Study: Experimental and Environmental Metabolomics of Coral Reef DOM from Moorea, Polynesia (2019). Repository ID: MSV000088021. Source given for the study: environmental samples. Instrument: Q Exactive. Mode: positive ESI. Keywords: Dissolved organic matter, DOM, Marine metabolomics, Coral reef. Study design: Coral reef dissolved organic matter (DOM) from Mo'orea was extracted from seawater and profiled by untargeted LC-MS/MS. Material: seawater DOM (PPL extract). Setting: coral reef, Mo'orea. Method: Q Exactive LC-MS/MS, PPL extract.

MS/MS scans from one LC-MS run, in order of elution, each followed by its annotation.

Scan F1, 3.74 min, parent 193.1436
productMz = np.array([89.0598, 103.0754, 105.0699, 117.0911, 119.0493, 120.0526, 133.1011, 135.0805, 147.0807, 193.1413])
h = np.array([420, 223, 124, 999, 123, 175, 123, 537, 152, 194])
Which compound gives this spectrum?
Ion C9H21O4+, likely [M+H]+ of C9H20O4; structure open. (p = 0.91).
Fragment ions: m/z 193.1413 precursor; m/z 117.0911 C6H13O2+ (C3H8O2 lost); m/z 105.0699 C8H9+ (CH12O4 lost); m/z 103.0754 C5H11O2+ (C4H10O2 lost); m/z 89.0598 C4H9O2+

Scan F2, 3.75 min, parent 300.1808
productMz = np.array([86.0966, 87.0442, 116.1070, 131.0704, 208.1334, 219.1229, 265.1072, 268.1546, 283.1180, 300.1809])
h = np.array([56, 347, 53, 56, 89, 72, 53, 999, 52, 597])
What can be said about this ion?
Ion formula C15H26NO5+; adduct and structure open. (p = 1.00).
Fragment ions: m/z 300.1809 precursor; m/z 268.1546 C14H22NO4+ (CH4O lost); m/z 219.1229 C10H19O5+ (C5H7N lost); m/z 208.1334 C12H18NO2+ (C3H8O3 lost); m/z 131.0704 C6H11O3+; m/z 116.1070 C6H14NO+; m/z 87.0442 C4H7O2+; m/z 86.0966 C5H12N+

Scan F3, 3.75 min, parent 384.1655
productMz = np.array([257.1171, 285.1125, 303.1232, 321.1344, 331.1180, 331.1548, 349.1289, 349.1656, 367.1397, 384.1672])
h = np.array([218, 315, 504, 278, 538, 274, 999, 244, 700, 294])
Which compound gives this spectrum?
Ion C18H26NO8+, likely [M+NH4]+ of C18H22O8; structure open. (p = 0.99).
Fragment ions: m/z 384.1672 precursor; m/z 367.1397 C18H23O8+ (NH3 lost); m/z 349.1289 C18H21O7+ (H2O + NH3 lost); m/z 331.1180 C18H19O6+ (2 H2O + NH3 lost); m/z 321.1344 C17H21O6+ (CH5NO2 lost); m/z 303.1232 C17H19O5+ (CH7NO3 lost); m/z 285.1125 C17H17O4+ (CH9NO4 lost); m/z 257.1171 C16H17O3+

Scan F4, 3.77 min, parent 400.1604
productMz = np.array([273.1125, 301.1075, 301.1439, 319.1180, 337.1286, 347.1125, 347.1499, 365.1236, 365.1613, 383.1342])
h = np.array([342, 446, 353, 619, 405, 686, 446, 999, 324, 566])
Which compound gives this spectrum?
Ion C18H26NO9+, likely [M+NH4]+ of C18H22O9; structure open. (p = 0.99).
Fragment ions: m/z 383.1342 C18H23O9+ (NH3 lost); m/z 365.1236 C18H21O8+ (H2O + NH3 lost); m/z 347.1125 C18H19O7+ (2 H2O + NH3 lost); m/z 337.1286 C17H21O7+ (CH5NO2 lost); m/z 319.1180 C17H19O6+ (CH7NO3 lost); m/z 301.1075 C17H17O5+ (CH9NO4 lost); m/z 273.1125 C16H17O4+

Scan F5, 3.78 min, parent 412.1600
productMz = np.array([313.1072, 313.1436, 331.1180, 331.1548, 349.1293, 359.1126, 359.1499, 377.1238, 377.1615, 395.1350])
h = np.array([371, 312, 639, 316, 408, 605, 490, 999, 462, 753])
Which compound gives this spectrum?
Ion C19H26NO9+, likely [M+NH4]+ of C19H22O9; structure open. (p = 0.91).
Fragment ions: m/z 395.1350 C19H23O9+ (NH3 lost); m/z 377.1238 C19H21O8+ (H2O + NH3 lost); m/z 359.1126 C19H19O7+ (2 H2O + NH3 lost); m/z 349.1293 C18H21O7+ (CH5NO2 lost); m/z 331.1180 C18H19O6+ (CH7NO3 lost); m/z 313.1072 C18H17O5+ (CH9NO4 lost)
